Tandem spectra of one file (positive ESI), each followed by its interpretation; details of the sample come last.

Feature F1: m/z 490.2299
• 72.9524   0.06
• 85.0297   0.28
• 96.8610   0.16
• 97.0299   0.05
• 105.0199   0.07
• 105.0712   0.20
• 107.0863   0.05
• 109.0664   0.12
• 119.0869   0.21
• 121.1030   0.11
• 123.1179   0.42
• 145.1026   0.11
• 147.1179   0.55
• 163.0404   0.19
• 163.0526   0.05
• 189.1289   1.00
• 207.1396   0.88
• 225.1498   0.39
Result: Likely formula C22H32O11 ([M+NH4]+, ion C22H36NO11+). Estimated probability 0.94.
Annotated peaks: 225.1498 C13H21O3+ | 207.1396 C13H19O2+ | 189.1289 C13H17O+ | 163.0404 C9H7O3+ | 147.1179 C11H15+ | 145.1026 C11H13+ | 123.1179 C9H15+ | 119.0869 C9H11+ | 107.0863 C8H11+ | 105.0712 C8H9+ | 85.0297 C4H5O2+

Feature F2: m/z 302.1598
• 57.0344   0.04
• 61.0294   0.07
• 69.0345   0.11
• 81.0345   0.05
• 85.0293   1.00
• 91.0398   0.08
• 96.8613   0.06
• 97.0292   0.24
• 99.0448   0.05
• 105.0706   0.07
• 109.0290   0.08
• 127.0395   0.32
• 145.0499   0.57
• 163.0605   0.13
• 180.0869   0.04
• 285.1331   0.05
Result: C14H20O6, seen as [M+NH4]+. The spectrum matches Phenylethyl 2-Glucoside, OCC1OC(OCCc2ccccc2)C(O)C(O)C1O (MSI level 2). Stereochemistry is not determined.
Annotated peaks: 180.0869 C6H14NO5+ | 163.0605 C6H11O5+ | 145.0499 C6H9O4+ | 127.0395 C6H7O3+ | 109.0290 C6H5O2+ | 105.0706 C8H9+ | 99.0448 C5H7O2+ | 97.0292 C5H5O2+ | 91.0398 C3H7O3+ | 85.0293 C4H5O2+ | 81.0345 C5H5O+ | 69.0345 C4H5O+ | 61.0294 C2H5O2+ | 57.0344 C3H5O+

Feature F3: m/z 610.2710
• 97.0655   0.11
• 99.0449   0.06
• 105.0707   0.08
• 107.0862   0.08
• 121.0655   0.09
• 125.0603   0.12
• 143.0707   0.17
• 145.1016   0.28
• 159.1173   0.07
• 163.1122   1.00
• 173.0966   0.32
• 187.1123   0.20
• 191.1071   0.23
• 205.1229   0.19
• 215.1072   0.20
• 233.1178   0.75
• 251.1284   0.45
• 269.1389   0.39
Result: Likely formula C26H40O15 ([M+NH4]+, ion C26H44NO15+). Estimated probability 0.97.
Annotated peaks: 269.1389 C14H21O5+ | 251.1284 C14H19O4+ | 233.1178 C14H17O3+ | 215.1072 C14H15O2+ | 205.1229 C13H17O2+ | 191.1071 C12H15O2+ | 187.1123 C13H15O+ | 173.0966 C12H13O+ | 163.1122 C11H15O+ | 159.1173 C12H15+ | 145.1016 C11H13+ | 143.0707 C7H11O3+ | 125.0603 C7H9O2+ | 121.0655 C8H9O+ | 107.0862 C8H11+ | 105.0707 C8H9+ | 99.0449 C5H7O2+ | 97.0655 C6H9O+

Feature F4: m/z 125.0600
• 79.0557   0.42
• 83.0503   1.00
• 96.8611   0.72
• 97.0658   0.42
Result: Likely formula C7H8O2 ([M+H]+, ion C7H9O2+). Estimated probability 0.94.
Annotated peaks: 97.0658 C6H9O+ (CO lost) | 83.0503 C5H7O+ (C2H2O lost)
Chance of each structure for C7H8O2 [M+H]+: 2-Acetyl-5-methylfuran, CC(=O)c1ccc(C)o1, p=0.20 | 2-Furylacetone, CC(=O)Cc1ccco1, p=0.12 | 5,5-dimethylcyclopent-3-ene-1,2-dione, CC1(C)C=CC(=O)C1=O, p=0.04 | other, p=0.64

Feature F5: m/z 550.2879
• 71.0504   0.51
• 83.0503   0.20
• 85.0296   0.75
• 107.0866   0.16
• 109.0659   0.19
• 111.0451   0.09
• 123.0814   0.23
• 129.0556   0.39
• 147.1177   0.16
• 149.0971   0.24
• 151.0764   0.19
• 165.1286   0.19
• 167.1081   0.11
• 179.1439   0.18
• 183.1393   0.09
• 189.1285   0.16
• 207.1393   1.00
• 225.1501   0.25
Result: Likely formula C25H40O12 ([M+NH4]+, ion C25H44NO12+). Estimated probability 0.91.
Annotated peaks: 225.1501 C13H21O3+ | 207.1393 C13H19O2+ | 189.1285 C13H17O+ | 183.1393 C11H19O2+ | 179.1439 C12H19O+ | 167.1081 C10H15O2+ | 165.1286 C11H17O+ | 151.0764 C9H11O2+ | 149.0971 C10H13O+ | 147.1177 C11H15+ | 129.0556 C6H9O3+ | 123.0814 C8H11O+ | 111.0451 C6H7O2+ | 109.0659 C7H9O+ | 107.0866 C8H11+ | 85.0296 C4H5O2+ | 83.0503 C5H7O+ | 71.0504 C4H7O+

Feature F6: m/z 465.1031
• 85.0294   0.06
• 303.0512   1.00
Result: Hyperoside, C21H20O12, [M+H]+, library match (level 2). SMILES O=c1c(OC2OC(CO)C(O)C(O)C2O)c(-c2ccc(O)c(O)c2)oc2cc(O)cc(O)c12 Could also be Isoquercitroside (O=c1c(OC2OC(C(O)CO)C(O)C2O)c(-c2ccc(O)c(O)c2)oc2cc(O)cc(O)c12).
Annotated peaks: 303.0512 C15H11O7+ | 85.0294 C4H5O2+

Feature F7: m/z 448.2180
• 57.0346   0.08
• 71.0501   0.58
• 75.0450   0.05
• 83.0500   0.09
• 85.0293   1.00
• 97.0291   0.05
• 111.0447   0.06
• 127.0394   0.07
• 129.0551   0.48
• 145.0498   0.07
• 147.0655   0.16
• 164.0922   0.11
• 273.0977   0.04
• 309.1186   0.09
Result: The ion is C20H34NO10+. Estimated probability 1.00.
Annotated peaks: 309.1186 C12H21O9+ | 164.0922 C6H14NO4+ | 147.0655 C6H11O4+ | 145.0498 C6H9O4+ | 129.0551 C6H9O3+ | 127.0394 C6H7O3+ | 111.0447 C6H7O2+ | 97.0291 C5H5O2+ | 85.0293 C4H5O2+ | 83.0500 C5H7O+ | 75.0450 C3H7O2+ | 71.0501 C4H7O+ | 57.0346 C3H5O+

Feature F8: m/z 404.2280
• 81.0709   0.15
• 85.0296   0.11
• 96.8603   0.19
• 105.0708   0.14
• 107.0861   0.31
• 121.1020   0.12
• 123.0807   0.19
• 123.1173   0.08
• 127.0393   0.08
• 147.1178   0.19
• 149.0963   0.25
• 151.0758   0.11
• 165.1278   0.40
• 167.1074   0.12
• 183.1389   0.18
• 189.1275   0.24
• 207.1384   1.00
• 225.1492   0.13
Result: Likely formula C19H30O8 ([M+NH4]+, ion C19H34NO8+). Estimated probability 0.98.
Annotated peaks: 225.1492 C13H21O3+ | 207.1384 C13H19O2+ | 189.1275 C13H17O+ | 183.1389 C11H19O2+ | 167.1074 C10H15O2+ | 165.1278 C11H17O+ | 151.0758 C9H11O2+ | 149.0963 C10H13O+ | 147.1178 C11H15+ | 127.0393 C6H7O3+ | 123.1173 C9H15+ | 123.0807 C8H11O+ | 121.1020 C9H13+ | 107.0861 C8H11+ | 105.0708 C8H9+ | 85.0296 C4H5O2+ | 81.0709 C6H9+

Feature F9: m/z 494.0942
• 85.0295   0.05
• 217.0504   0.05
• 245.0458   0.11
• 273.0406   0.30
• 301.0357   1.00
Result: Likely formula C21H16O13 ([M+NH4]+, ion C21H20NO13+). Estimated probability 0.96.
Annotated peaks: 301.0357 C15H9O7+ | 273.0406 C14H9O6+ | 245.0458 C13H9O5+ | 217.0504 C12H9O4+ | 85.0295 C4H5O2+

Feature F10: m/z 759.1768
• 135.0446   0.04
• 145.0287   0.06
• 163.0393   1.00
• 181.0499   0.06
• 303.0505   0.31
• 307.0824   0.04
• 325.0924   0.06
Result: The ion is C35H35O19+. Likely class: Flavonoids. Estimated probability 1.00.
Annotated peaks: 325.0924 C15H17O8+ | 307.0824 C15H15O7+ | 303.0505 C15H11O7+ | 181.0499 C9H9O4+ | 163.0393 C9H7O3+ | 145.0287 C9H5O2+ | 135.0446 C8H7O2+

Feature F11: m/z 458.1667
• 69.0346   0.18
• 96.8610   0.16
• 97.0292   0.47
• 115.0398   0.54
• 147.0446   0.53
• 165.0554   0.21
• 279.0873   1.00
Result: Likely formula C20H24O11 ([M+NH4]+, ion C20H28NO11+). Estimated probability 0.98.
Annotated peaks: 279.0873 C14H15O6+ | 165.0554 C9H9O3+ | 147.0446 C9H7O2+ | 115.0398 C5H7O3+ | 97.0292 C5H5O2+ | 69.0346 C4H5O+

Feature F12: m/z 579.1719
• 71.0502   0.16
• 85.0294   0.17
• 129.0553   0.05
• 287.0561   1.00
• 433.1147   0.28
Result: Putatively Kaempferitrin (C27H30O14, [M+H]+): CC1OC(Oc2cc(O)c3c(=O)c(OC4OC(C)C(O)C(O)C4O)c(-c4ccc(O)cc4)oc3c2)C(O)C(O)C1O No standard was run, so an isomer is possible.
Annotated peaks: 433.1147 C21H21O10+ | 287.0561 C15H11O6+ | 129.0553 C6H9O3+ | 85.0294 C4H5O2+ | 71.0502 C4H7O+

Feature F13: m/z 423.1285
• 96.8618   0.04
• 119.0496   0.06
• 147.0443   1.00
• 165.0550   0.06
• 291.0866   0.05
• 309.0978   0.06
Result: Tentative composition C20H23O10+. Estimated probability 0.74.
Annotated peaks: 309.0978 C15H17O7+ | 291.0866 C15H15O6+ | 165.0550 C9H9O3+ | 147.0443 C9H7O2+ | 119.0496 C8H7O+

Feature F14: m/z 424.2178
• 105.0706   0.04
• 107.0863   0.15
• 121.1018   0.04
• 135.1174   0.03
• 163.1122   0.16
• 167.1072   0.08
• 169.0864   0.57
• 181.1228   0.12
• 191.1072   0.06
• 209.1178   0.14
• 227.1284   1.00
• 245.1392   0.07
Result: The ion is C18H34NO10+. Estimated probability 1.00.
Annotated peaks: 245.1392 C12H21O5+ | 227.1284 C12H19O4+ | 209.1178 C12H17O3+ | 191.1072 C12H15O2+ | 181.1228 C11H17O2+ | 169.0864 C9H13O3+ | 167.1072 C10H15O2+ | 163.1122 C11H15O+ | 107.0863 C8H11+

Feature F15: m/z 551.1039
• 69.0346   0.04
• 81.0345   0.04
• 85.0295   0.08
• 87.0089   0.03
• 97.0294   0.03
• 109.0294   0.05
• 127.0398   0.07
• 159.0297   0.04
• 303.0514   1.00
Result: Level 2: Quercetin 3-O-malonylglucoside | C24H22O15 | [M+H]+ | OC1C(Oc2c(-c3ccc(O)c(O)c3)oc3cc(O)cc(O)c3c2=O)OC(COC(=O)CC(=O)O)C(O)C1O Isomers are not excluded.
Annotated peaks: 303.0514 C15H11O7+ | 159.0297 C6H7O5+ | 127.0398 C6H7O3+ | 109.0294 C6H5O2+ | 97.0294 C5H5O2+ | 87.0089 C3H3O3+ | 85.0295 C4H5O2+ | 81.0345 C5H5O+ | 69.0346 C4H5O+

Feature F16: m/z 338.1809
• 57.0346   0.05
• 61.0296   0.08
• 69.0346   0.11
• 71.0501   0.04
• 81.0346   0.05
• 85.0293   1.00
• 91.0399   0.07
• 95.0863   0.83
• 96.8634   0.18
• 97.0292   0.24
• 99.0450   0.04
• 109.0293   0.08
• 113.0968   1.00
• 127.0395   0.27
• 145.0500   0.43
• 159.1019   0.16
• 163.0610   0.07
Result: Likely formula C14H24O8 ([M+NH4]+, ion C14H28NO8+). Estimated probability 0.99.
Annotated peaks: 163.0610 C6H11O5+ | 159.1019 C8H15O3+ | 145.0500 C6H9O4+ | 127.0395 C6H7O3+ | 113.0968 C7H13O+ | 109.0293 C6H5O2+ | 97.0292 C5H5O2+ | 95.0863 C7H11+ | 91.0399 C3H7O3+ | 85.0293 C4H5O2+ | 81.0346 C5H5O+ | 69.0346 C4H5O+ | 61.0296 C2H5O2+ | 57.0346 C3H5O+

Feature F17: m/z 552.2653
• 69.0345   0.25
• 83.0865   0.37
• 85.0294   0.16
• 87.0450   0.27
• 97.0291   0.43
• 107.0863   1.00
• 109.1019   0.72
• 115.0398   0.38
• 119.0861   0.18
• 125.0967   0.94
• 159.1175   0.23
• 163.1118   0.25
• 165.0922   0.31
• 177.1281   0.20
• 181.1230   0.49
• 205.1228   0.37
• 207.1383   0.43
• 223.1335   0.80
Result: Likely formula C24H38O13 ([M+NH4]+, ion C24H42NO13+). Estimated probability 1.00.
Annotated peaks: 223.1335 C13H19O3+ | 207.1383 C13H19O2+ | 205.1228 C13H17O2+ | 181.1230 C11H17O2+ | 177.1281 C12H17O+ | 165.0922 C10H13O2+ | 163.1118 C11H15O+ | 159.1175 C12H15+ | 125.0967 C8H13O+ | 119.0861 C9H11+ | 115.0398 C5H7O3+ | 109.1019 C8H13+ | 107.0863 C8H11+ | 97.0291 C5H5O2+ | 87.0450 C4H7O2+ | 85.0294 C4H5O2+ | 83.0865 C6H11+ | 69.0345 C4H5O+

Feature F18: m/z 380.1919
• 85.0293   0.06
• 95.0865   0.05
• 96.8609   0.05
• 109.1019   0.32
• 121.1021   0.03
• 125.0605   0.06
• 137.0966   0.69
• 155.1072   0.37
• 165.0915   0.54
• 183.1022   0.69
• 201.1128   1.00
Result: Likely formula C16H26O9 ([M+NH4]+, ion C16H30NO9+). Estimated probability 0.99.
Annotated peaks: 201.1128 C10H17O4+ | 183.1022 C10H15O3+ | 165.0915 C10H13O2+ | 155.1072 C9H15O2+ | 137.0966 C9H13O+ | 125.0605 C7H9O2+ | 109.1019 C8H13+ | 95.0865 C7H11+ | 85.0293 C4H5O2+

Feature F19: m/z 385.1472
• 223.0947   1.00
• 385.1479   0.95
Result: Likely formula C16H26O9 ([M+Na]+, ion C16H26NaO9+). Estimated probability 0.98.
Annotated peaks: 385.1479 precursor | 223.0947 C10H16NaO4+

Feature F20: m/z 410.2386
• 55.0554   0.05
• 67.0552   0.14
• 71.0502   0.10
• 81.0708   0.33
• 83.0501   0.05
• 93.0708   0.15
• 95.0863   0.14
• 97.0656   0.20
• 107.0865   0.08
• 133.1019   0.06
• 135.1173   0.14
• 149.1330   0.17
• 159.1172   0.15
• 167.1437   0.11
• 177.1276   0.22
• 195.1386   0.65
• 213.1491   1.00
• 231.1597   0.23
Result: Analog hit: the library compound | CC1=C(COC2OC(CO)C(O)C(O)C2O)C(C(CO)C(=O)O)CC1 | [M+NH4]+ | delta +30.0470 | +C2H6. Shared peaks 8, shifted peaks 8. Likely C18H32O9, observed as [M+NH4]+. The formula is firmer than the structure.
Annotated peaks: 213.1491 C12H21O3+ | 195.1386 C12H19O2+ | 177.1276 C12H17O+ | 167.1437 C11H19O+ | 149.1330 C11H17+ | 135.1173 C10H15+ | 133.1019 C10H13+ | 107.0865 C8H11+ | 95.0863 C7H11+ | 93.0708 C7H9+ | 67.0552 C5H7+

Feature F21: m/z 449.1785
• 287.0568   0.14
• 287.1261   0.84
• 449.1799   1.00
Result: The ion is C21H30NaO9+. Estimated probability 0.91.
Annotated peaks: 449.1799 precursor | 287.1261 C15H20NaO4+

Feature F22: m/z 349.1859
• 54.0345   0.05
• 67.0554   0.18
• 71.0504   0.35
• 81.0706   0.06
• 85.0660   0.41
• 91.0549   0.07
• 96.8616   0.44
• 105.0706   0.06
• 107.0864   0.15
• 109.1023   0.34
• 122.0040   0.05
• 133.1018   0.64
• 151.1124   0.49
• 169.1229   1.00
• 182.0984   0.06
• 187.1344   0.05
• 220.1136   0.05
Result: The ion is C16H29O8+. Estimated probability 0.98.
Annotated peaks: 187.1344 C10H19O3+ | 169.1229 C10H17O2+ | 151.1124 C10H15O+ | 133.1018 C10H13+ | 109.1023 C8H13+ | 107.0864 C8H11+ | 105.0706 C8H9+ | 91.0549 C7H7+ | 85.0660 C5H9O+ | 81.0706 C6H9+ | 71.0504 C4H7O+ | 67.0554 C5H7+

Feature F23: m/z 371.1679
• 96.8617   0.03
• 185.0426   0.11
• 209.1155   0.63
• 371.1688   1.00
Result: The ion is C16H28NaO8+. Estimated probability 0.98.
Annotated peaks: 371.1688 precursor | 209.1155 C10H18NaO3+ | 185.0426 C6H10NaO5+

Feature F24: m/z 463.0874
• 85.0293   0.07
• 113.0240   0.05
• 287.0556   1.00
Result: Putatively Kaempferol 3-glucuronide (C21H18O12, [M+H]+): O=C(O)C1OC(Oc2c(-c3ccc(O)cc3)oc3cc(O)cc(O)c3c2=O)C(O)C(O)C1O Regioisomers cannot be ruled out by MS2.
Annotated peaks: 287.0556 C15H11O6+ | 113.0240 C5H5O3+ | 85.0293 C4H5O2+

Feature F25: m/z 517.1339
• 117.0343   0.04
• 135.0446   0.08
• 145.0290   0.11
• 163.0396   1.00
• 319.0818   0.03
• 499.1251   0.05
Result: Isochlorogenic acid A, O=C(C=Cc1ccc(O)c(O)c1)OC1CC(O)(C(=O)O)CC(OC(=O)C=Cc2ccc(O)c(O)c2)C1O or a close isomer (C25H24O12, [M+H]+). Likely class: Organooxygen compounds. Estimated probability 0.95.
Annotated peaks: 499.1251 C25H23O11+ (H2O lost) | 163.0396 C9H7O3+ | 145.0290 C9H5O2+ | 135.0446 C8H7O2+ | 117.0343 C8H5O+
Chance of each structure for C25H24O12 [M+H]+: Isochlorogenic acid A, O=C(C=Cc1ccc(O)c(O)c1)OC1CC(O)(C(=O)O)CC(OC(=O)C=Cc2ccc(O)c(O)c2)C1O, p=0.42 | 3,4-di-O-caffeoylquinic acid, O=C(C=Cc1ccc(O)c(O)c1)OC1CC(O)(C(=O)O)CC(O)C1OC(=O)C=Cc1ccc(O)c(O)c1, p=0.17 | Cynarin, O=C(C=Cc1ccc(O)c(O)c1)OC1CC(OC(=O)C=Cc2ccc(O)c(O)c2)(C(=O)O)CC(O)C1O, p=0.13 | 1,4-Dicaffeoylquinic acid, O=C(C=Cc1ccc(O)c(O)c1)OC1C(O)CC(OC(=O)C=Cc2ccc(O)c(O)c2)(C(=O)O)CC1O, p=0.06 | other, p=0.22

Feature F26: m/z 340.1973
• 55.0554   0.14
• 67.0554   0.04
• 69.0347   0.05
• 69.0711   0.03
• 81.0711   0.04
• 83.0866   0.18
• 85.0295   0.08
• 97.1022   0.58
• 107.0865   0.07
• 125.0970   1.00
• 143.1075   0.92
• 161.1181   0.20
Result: Likely formula C14H26O8 ([M+NH4]+, ion C14H30NO8+). Estimated probability 0.98.
Annotated peaks: 161.1181 C8H17O3+ | 143.1075 C8H15O2+ | 125.0970 C8H13O+ | 107.0865 C8H11+ | 97.1022 C7H13+ | 85.0295 C4H5O2+ | 83.0866 C6H11+ | 69.0347 C4H5O+ | 67.0554 C5H7+ | 55.0554 C4H7+

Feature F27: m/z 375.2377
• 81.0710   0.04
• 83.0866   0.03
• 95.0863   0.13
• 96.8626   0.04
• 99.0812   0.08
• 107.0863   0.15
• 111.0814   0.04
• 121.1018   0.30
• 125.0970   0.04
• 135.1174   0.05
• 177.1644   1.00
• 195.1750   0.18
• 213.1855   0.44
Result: The ion is C19H35O7+. Likely class: Prenol lipids. Estimated probability 1.00.
Annotated peaks: 213.1855 C13H25O2+ | 195.1750 C13H23O+ | 177.1644 C13H21+ | 135.1174 C10H15+ | 125.0970 C8H13O+ | 121.1018 C9H13+ | 111.0814 C7H11O+ | 107.0863 C8H11+ | 99.0812 C6H11O+ | 95.0863 C7H11+

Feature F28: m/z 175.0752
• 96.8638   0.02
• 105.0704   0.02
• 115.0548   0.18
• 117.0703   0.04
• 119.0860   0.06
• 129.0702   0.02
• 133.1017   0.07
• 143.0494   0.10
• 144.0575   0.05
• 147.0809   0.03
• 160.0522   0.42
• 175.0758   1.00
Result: The ion is C11H11O2+. May be an in-source fragment. Estimated probability 1.00.
Annotated peaks: 175.0758 precursor | 160.0522 C10H8O2+• | 147.0809 C10H11O+ (CO lost) | 144.0575 C10H8O+• | 143.0494 C10H7O+ (CH4O lost) | 129.0702 C10H9+ (CH2O2 lost) | 119.0860 C9H11+ (C2O2 lost) | 117.0703 C9H9+ (C2H2O2 lost) | 115.0548 C9H7+ (C2H4O2 lost)

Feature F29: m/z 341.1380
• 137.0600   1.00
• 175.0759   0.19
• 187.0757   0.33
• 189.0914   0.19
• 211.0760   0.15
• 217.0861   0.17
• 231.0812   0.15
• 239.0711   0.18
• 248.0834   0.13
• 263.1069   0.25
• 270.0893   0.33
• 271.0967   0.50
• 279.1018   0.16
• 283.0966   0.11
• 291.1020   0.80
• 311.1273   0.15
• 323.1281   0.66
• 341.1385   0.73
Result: The ion is C20H21O5+. Estimated probability 1.00.
Annotated peaks: 341.1385 precursor | 323.1281 C20H19O4+ (H2O lost) | 291.1020 C19H15O3+ (CH6O2 lost) | 283.0966 C17H15O4+ (C3H6O lost) | 279.1018 C18H15O3+ (C2H6O2 lost) | 271.0967 C16H15O4+ (C4H6O lost) | 270.0893 C16H14O4+• | 263.1069 C18H15O2+ (C2H6O3 lost) | 248.0834 C17H12O2+• | 239.0711 C15H11O3+ | 231.0812 C17H11O+ | 217.0861 C13H13O3+ | 211.0760 C14H11O2+ | 189.0914 C12H13O2+ | 187.0757 C12H11O2+ | 175.0759 C11H11O2+ | 137.0600 C8H9O2+
